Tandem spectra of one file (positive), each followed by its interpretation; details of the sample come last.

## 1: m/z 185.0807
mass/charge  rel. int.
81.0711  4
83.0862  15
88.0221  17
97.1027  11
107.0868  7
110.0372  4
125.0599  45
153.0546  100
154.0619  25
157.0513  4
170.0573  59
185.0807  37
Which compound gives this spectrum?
Ion C9H13O4+, likely [M+H]+ of C9H12O4; structure open. Class: Phenols. Estimated probability 0.99. Elutes at 0.1 min.
Peak formulas, by exact mass: m/z 83.0862 C6H11+ loss of C3H2O4; m/z 125.0599 C7H9O2+ loss of C2H4O2; m/z 153.0546 C8H9O3+ loss of CH4O; m/z 154.0619 C8H10O3+•; m/z 170.0573 C8H10O4+•; m/z 185.0807 C9H13O4+ (precursor)

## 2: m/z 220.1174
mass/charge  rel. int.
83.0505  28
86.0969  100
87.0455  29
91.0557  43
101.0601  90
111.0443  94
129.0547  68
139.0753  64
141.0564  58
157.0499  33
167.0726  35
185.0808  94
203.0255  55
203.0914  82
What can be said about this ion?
Composition C9H18NO5+; not identified further. Estimated probability 1.00. Elutes at 0.9 min.
Peak formulas, by exact mass: m/z 101.0601 C5H9O2+ loss of C4H9NO3; m/z 111.0443 C6H7O2+ loss of C3H11NO3; m/z 129.0547 C6H9O3+ loss of C3H9NO2; m/z 139.0753 C8H11O2+ loss of CH7NO3; m/z 157.0499 C7H9O4+ loss of C2H9NO; m/z 185.0808 C9H13O4+ loss of H2O + NH3; m/z 203.0914 C9H15O5+ loss of NH3

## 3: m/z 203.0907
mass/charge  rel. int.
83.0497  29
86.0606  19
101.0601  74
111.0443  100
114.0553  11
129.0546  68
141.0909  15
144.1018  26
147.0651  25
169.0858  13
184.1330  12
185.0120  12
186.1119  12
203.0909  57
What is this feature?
Composition C9H15O5+; not identified further. Estimated probability 0.98. Elutes at 0.9 min.
Peak formulas, by exact mass: m/z 83.0497 C5H7O+ loss of C4H8O4; m/z 101.0601 C5H9O2+ loss of C4H6O3; m/z 111.0443 C6H7O2+ loss of C3H8O3; m/z 129.0546 C6H9O3+ loss of C3H6O2; m/z 141.0909 C8H13O2+ loss of CH2O3; m/z 147.0651 C6H11O4+ loss of C3H4O; m/z 203.0909 C9H15O5+ (precursor)

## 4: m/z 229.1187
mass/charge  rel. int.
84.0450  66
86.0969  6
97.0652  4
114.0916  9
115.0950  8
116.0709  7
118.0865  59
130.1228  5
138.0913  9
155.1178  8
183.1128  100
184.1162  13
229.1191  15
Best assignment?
Formula C10H16N2O4, ion [M+H]+. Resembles Pyroglutamylvaline (CC(C)C(NC(=O)C1CCC(=O)N1)C(=O)O) but not peak for peak; possibly an isomer. Compound class: Carboxylic acids and derivatives. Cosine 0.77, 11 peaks. Elutes at 1.1 min.
Peak formulas, by exact mass: m/z 84.0450 C4H6NO+ loss of C6H11NO3; m/z 86.0969 C5H12N+ loss of C5H5NO4; m/z 116.0709 C5H10NO2+ loss of C5H7NO2; m/z 118.0865 C5H12NO2+ loss of C5H5NO2; m/z 138.0913 C8H12NO+ loss of C2H5NO3; m/z 155.1178 C8H15N2O+ loss of C2H2O3; m/z 183.1128 C9H15N2O2+ loss of CH2O2; m/z 229.1191 C10H17N2O4+ (precursor)

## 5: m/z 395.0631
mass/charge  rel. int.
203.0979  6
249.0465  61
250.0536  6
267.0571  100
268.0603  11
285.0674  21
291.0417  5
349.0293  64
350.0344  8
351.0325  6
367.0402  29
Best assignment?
Unassigned. Elutes at 0.9 min.

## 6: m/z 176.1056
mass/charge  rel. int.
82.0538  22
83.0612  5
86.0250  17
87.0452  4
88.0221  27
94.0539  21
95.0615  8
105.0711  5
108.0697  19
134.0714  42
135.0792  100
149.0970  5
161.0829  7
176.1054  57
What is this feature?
Unknown. Elutes at 0.1 min.

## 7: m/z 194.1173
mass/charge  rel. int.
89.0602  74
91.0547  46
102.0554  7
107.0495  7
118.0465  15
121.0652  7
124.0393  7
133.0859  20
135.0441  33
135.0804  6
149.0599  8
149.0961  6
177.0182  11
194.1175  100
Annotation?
Composition C11H16NO2+; not identified further. Estimated probability 0.99. Elutes at 0.9 min.
Peak formulas, by exact mass: m/z 91.0547 C7H7+ loss of C4H9NO2; m/z 102.0554 C4H8NO2+ loss of C7H8; m/z 107.0495 C7H7O+ loss of C4H9NO; m/z 121.0652 C8H9O+ loss of C3H7NO; m/z 124.0393 C6H6NO2+ loss of C5H10; m/z 135.0441 C8H7O2+ loss of C3H9N; m/z 135.0804 C9H11O+ loss of C2H5NO; m/z 149.0599 C9H9O2+ loss of C2H7N; m/z 149.0961 C10H13O+ loss of CH3NO; m/z 194.1175 C11H16NO2+ (precursor)

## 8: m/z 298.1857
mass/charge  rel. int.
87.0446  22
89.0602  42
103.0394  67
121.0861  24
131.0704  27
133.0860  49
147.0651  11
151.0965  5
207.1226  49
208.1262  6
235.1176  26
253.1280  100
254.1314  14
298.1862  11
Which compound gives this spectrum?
Ion C12H28NO7+, likely [M+NH4]+ of C12H24O7; structure open. Class: Carboxylic acids and derivatives. Estimated probability 0.97. Elutes at 1.0 min.
Peak formulas, by exact mass: m/z 87.0446 C4H7O2+; m/z 89.0602 C4H9O2+; m/z 103.0394 C4H7O3+ loss of C8H21NO4; m/z 121.0861 C5H13O3+ loss of C7H15NO4; m/z 131.0704 C6H11O3+ loss of C6H17NO4; m/z 147.0651 C6H11O4+ loss of C6H17NO3; m/z 151.0965 C6H15O4+ loss of C6H13NO3; m/z 207.1226 C9H19O5+ loss of C3H9NO2; m/z 235.1176 C10H19O6+ loss of C2H9NO; m/z 253.1280 C10H21O7+ loss of C2H7N; m/z 298.1862 C12H28NO7+ (precursor)
Ranked candidates for C12H24O7 [M+NH4]+: CCOC(=O)COCCOCCOCCOCCO 48%; not listed 52%

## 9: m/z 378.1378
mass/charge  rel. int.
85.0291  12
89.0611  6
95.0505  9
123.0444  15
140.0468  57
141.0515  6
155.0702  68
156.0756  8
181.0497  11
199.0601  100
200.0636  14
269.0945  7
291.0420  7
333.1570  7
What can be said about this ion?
[M+NH4]+ of C15H20O10: Glucosyringic acid, COc1cc(C(=O)O)cc(OC)c1OC1OC(CO)C(O)C(O)C1O, or an isomer much like it. Class: Tannins. Estimated probability 0.92. Elutes at 1.0 min.
Peak formulas, by exact mass: m/z 85.0291 C4H5O2+; m/z 123.0444 C7H7O2+; m/z 140.0468 C7H8O3+•; m/z 155.0702 C8H11O3+; m/z 181.0497 C9H9O4+ loss of C6H15NO6; m/z 199.0601 C9H11O5+ loss of C6H13NO5
Ranked candidates for C15H20O10 [M+NH4]+: Glucosyringic acid, COc1cc(C(=O)O)cc(OC)c1OC1OC(CO)C(O)C(O)C1O 39%; Benzoic acid + 1O, 2MeO, O-Hex, COc1cc(C(=O)OC2OC(CO)C(O)C(O)C2O)cc(OC)c1O 12%; not listed 49%

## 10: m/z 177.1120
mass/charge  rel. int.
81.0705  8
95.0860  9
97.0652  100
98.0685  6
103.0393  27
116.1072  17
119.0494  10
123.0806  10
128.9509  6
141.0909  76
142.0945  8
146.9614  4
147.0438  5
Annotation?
Ion C8H17O4+, likely [M+H]+ of C8H16O4; structure open. Estimated probability 0.95. Elutes at 0.7 min.
Peak formulas, by exact mass: m/z 81.0705 C6H9+ loss of C2H8O4; m/z 95.0860 C7H11+ loss of CH6O4; m/z 97.0652 C6H9O+ loss of C2H8O3; m/z 103.0393 C4H7O3+ loss of C4H10O; m/z 123.0806 C8H11O+ loss of 3 H2O; m/z 141.0909 C8H13O2+ loss of 2 H2O
Ranked candidates for C8H16O4 [M+H]+: CC(O)C1(O)CCC(O)OC1C (in silico) 18%; 2,3-Dihydropyrenophorolic acid, CC(O)CCC(O)CCC(=O)O 4%; not listed 78%

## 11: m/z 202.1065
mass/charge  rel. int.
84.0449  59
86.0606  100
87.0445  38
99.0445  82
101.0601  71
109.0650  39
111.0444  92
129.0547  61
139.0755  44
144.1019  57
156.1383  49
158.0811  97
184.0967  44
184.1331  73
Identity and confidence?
Composition C9H16NO4+; not identified further. Estimated probability 1.00. Elutes at 0.8 min.
Peak formulas, by exact mass: m/z 87.0445 C4H7O2+ loss of C5H9NO2; m/z 99.0445 C5H7O2+ loss of C4H9NO2; m/z 101.0601 C5H9O2+ loss of C4H7NO2; m/z 109.0650 C7H9O+ loss of C2H7NO3; m/z 111.0444 C6H7O2+ loss of C3H9NO2; m/z 129.0547 C6H9O3+ loss of C3H7NO; m/z 139.0755 C8H11O2+ loss of CH5NO2; m/z 158.0811 C7H12NO3+ loss of C2H4O; m/z 184.0967 C9H14NO3+ loss of H2O

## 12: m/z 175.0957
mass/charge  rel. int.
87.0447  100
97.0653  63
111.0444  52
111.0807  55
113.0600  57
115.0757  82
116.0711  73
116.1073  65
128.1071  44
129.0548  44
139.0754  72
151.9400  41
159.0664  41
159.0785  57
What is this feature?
Ion C8H15O4+, likely [M+H]+ of C8H14O4; structure open. Estimated probability 0.93. Elutes at 0.6 min.
Peak formulas, by exact mass: m/z 87.0447 C4H7O2+ loss of C4H8O2; m/z 97.0653 C6H9O+ loss of C2H6O3; m/z 111.0444 C6H7O2+ loss of C2H8O2; m/z 111.0807 C7H11O+ loss of CH2O2 + H2O; m/z 113.0600 C6H9O2+ loss of C2H6O2; m/z 115.0757 C6H11O2+ loss of C2H4O2; m/z 129.0548 C6H9O3+ loss of C2H6O; m/z 139.0754 C8H11O2+ loss of 2 H2O

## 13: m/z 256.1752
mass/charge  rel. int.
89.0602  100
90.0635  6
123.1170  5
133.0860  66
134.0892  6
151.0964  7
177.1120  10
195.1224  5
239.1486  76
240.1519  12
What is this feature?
C10H22O6, seen as [M+NH4]+; assigned to pentaethylene glycol, OCCOCCOCCOCCOCCO. Class: Organooxygen compounds. Estimated probability 0.90. Elutes at 0.9 min.
Peak formulas, by exact mass: m/z 89.0602 C4H9O2+ (piece *CCOCCO); m/z 123.1170 C9H15+ loss of CH11NO6; m/z 151.0964 C6H15O4+ (piece *OCCOCCOCCO); m/z 195.1224 C8H19O5+ (piece *OCCOCCOCCOCCO); m/z 239.1486 C10H23O6+ loss of NH3
Ranked candidates for C10H22O6 [M+NH4]+: pentaethylene glycol, OCCOCCOCCOCCOCCO 90%; not listed 10%

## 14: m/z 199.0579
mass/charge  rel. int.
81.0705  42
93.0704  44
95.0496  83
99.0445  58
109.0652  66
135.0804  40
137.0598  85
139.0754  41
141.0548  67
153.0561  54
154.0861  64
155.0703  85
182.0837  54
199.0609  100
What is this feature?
Composition C9H11O5+; not identified further. Estimated probability 0.91. Elutes at 0.5 min.
Peak formulas, by exact mass: m/z 81.0705 C6H9+ loss of C3H2O5; m/z 93.0704 C7H9+ loss of C2H2O5; m/z 95.0496 C6H7O+ loss of C3H4O4; m/z 99.0445 C5H7O2+ loss of C4H4O3; m/z 109.0652 C7H9O+ loss of C2H2O4; m/z 137.0598 C8H9O2+ loss of CH2O3; m/z 141.0548 C7H9O3+ loss of C2H2O2; m/z 155.0703 C8H11O3+ loss of CO2; m/z 199.0609 C9H11O5+ (precursor)

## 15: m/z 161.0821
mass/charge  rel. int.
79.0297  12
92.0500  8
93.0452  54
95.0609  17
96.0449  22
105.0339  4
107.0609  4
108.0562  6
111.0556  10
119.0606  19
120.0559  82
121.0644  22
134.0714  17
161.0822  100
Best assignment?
Composition C8H9N4+; not identified further. Estimated probability 0.97. Elutes at 0.1 min.
Peak formulas, by exact mass: m/z 79.0297 C4H3N2+ loss of C4H6N2; m/z 92.0500 C6H6N+ loss of C2H3N3; m/z 93.0452 C5H5N2+ loss of C3H4N2; m/z 95.0609 C5H7N2+ loss of C3H2N2; m/z 107.0609 C6H7N2+ loss of C2H2N2; m/z 108.0562 C5H6N3+ loss of C3H3N; m/z 119.0606 C7H7N2+ loss of CH2N2; m/z 120.0559 C6H6N3+ loss of C2H3N; m/z 121.0644 C6H7N3+•; m/z 134.0714 C7H8N3+ loss of HCN; m/z 161.0822 C8H9N4+ (precursor)

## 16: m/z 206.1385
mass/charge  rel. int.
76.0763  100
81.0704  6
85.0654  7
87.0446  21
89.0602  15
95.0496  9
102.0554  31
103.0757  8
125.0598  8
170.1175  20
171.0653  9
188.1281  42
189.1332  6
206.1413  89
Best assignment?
[M+H]+ of C9H19NO4. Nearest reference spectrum Dexpanthenol, C(O)C(C)(C)C(O)C(=O)NCCCO; the fit is partial, so an isomer is as likely. Belongs to Lipids and lipid-like molecules / Fatty Acyls. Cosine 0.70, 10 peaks. Elutes at 0.7 min.
Peak formulas, by exact mass: m/z 76.0763 C3H10NO+ loss of C6H10O3; m/z 85.0654 C5H9O+ loss of C4H11NO3; m/z 95.0496 C6H7O+ loss of C3H13NO3; m/z 102.0554 C4H8NO2+ loss of C5H12O2; m/z 103.0757 C5H11O2+ loss of C4H9NO2; m/z 170.1175 C9H16NO2+ loss of 2 H2O; m/z 188.1281 C9H18NO3+ loss of H2O; m/z 206.1413 C9H20NO4+ (precursor)

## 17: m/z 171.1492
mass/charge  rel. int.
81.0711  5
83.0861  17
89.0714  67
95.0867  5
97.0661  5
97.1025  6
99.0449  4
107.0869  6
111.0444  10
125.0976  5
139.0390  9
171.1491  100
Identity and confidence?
Ion C9H19N2O+, likely [M+H]+ of C9H18N2O; structure open. Estimated probability 0.91. Elutes at 0.1 min.
Peak formulas, by exact mass: m/z 83.0861 C6H11+ loss of C3H8N2O; m/z 89.0714 C3H9N2O+ loss of C6H10; m/z 171.1491 C9H19N2O+ (precursor)
Ranked candidates for C9H18N2O [M+H]+: 3-Cyclohexyl-1,1-dimethylurea, CN(C)C(=O)NC1CCCCC1 25%; 1-Cyclohexyl-3-ethylurea, CCNC(=O)NC1CCCCC1 5%; not listed 70%

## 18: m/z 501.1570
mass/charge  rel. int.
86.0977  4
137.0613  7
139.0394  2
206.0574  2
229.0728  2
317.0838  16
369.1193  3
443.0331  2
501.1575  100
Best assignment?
No confident match or formula. Elutes at 0.7 min.

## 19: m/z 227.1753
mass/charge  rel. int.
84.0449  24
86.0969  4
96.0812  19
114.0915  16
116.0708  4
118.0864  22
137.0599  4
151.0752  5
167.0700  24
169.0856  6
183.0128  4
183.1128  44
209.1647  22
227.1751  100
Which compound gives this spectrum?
Composition C12H23N2O2+; not identified further. Estimated probability 0.93. Elutes at 0.9 min.
Peak formulas, by exact mass: m/z 84.0449 C4H6NO+ loss of C8H17NO; m/z 86.0969 C5H12N+ loss of C7H11NO2; m/z 96.0812 C6H10N+ loss of C6H13NO2; m/z 114.0915 C6H12NO+ loss of C6H11NO; m/z 116.0708 C5H10NO2+ loss of C7H13N; m/z 118.0864 C5H12NO2+ loss of C7H11N; m/z 183.1128 C9H15N2O2+ loss of C3H8; m/z 209.1647 C12H21N2O+ loss of H2O; m/z 227.1751 C12H23N2O2+ (precursor)

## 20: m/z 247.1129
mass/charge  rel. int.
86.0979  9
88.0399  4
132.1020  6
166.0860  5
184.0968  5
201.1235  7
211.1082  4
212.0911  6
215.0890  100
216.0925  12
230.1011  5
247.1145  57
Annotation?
Unknown. Elutes at 0.8 min.

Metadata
Listed for the study as a whole: Homo sapiens, environmental samples
Mass spectrometer: Orbitrap (Q-Exactive)
Study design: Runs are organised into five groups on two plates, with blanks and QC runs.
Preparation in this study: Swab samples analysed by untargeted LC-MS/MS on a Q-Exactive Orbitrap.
Sample metadata: material: swab
